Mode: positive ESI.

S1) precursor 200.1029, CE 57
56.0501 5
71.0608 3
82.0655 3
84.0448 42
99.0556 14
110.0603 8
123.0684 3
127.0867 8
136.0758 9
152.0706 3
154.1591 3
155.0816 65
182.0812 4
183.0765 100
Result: Assigned ions: 183.0765 C8H11N2O3+, 155.0816 C7H11N2O2+, 99.0556 C4H7N2O+, 84.0448 C4H6NO+. The ion is C8H14N3O3+. Confidence 0.99. RT = 102 s.
Ranked candidates for C8H13N3O3 [M+H]+: 3-[(2S,5S)-5-methyl-3,6-dioxopiperazin-2-yl]propanamide, CC1NC(=O)C(CCC(N)=O)NC1=O (0.27) | something else (0.73)

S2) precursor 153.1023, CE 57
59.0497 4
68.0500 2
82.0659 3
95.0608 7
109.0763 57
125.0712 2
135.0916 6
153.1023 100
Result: Peaks explained: 135.0916 C8H11N2+, 109.0763 C6H9N2+, 95.0608 C5H7N2+, 59.0497 C3H7O+. The ion is C8H13N2O+. Confidence 1.00. RT = 99 s

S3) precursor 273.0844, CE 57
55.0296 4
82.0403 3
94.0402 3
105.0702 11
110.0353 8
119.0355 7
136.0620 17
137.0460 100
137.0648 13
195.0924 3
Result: Main product ions: 137.0460 C5H5N4O+, 136.0620 C5H6N5+, 119.0355 C5H3N4+, 110.0353 C4H4N3O+. The ion is C10H9N8O2+. Confidence 0.98. RT = 101 s

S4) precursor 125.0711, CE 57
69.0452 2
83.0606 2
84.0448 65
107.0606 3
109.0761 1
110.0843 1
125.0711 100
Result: Main product ions: 107.0606 C6H7N2+, 84.0448 C4H6NO+. The ion is C6H9N2O+. Confidence 1.00. RT = 101 s

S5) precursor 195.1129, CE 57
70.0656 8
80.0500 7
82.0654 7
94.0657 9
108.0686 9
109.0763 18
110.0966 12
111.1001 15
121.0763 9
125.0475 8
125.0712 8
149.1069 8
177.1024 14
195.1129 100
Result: Assigned ions: 177.1024 C10H13N2O+, 121.0763 C7H9N2+, 110.0966 C7H12N+, 109.0763 C6H9N2+. The ion is C10H15N2O2+. Confidence 0.98. RT = 100 s

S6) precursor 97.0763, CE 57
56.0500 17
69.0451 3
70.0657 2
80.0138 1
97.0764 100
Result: Main product ions: 70.0657 C4H8N+, 69.0451 C3H5N2+, 56.0500 C3H6N+. The ion is C5H9N2+. Confidence 1.00. RT = 99 s

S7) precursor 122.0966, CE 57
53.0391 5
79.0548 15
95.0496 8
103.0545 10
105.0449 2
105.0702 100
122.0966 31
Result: Fragments: 105.0702 C8H9+, 79.0548 C6H7+, 53.0391 C4H5+. Formula only (level 4): ion C8H12N+; adduct uncertain. RT = 101 s

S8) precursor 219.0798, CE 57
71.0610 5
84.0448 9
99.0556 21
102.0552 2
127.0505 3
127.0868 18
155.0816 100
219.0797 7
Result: Assigned ions: 155.0816 C7H11N2O2+, 127.0868 C6H11N2O+, 99.0556 C4H7N2O+, 84.0448 C4H6NO+, 71.0610 C3H7N2+. Likely formula C8H14N2O3S ([M+H]+, ion C8H15N2O3S+). Class: Carboxylic acids and derivatives. Confidence 0.99. RT = 102 s.
Ranked candidates for C8H14N2O3S [M+H]+: CC1NC(=O)C(CC[S+](C)[O-])NC1=O (in silico) (0.10) | something else (0.90)

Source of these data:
Mass spectrometer: Thermo Q Exactive HF hybrid Orbitrap
Material: bacterial growth medium
Medium: Brain Heart Infusion
Treatment: Dextromethorphanhydrobromidemonohydrate
Dose: 20 µM
Run type: medium control
This injection: sample source: bacterial growth media
Project: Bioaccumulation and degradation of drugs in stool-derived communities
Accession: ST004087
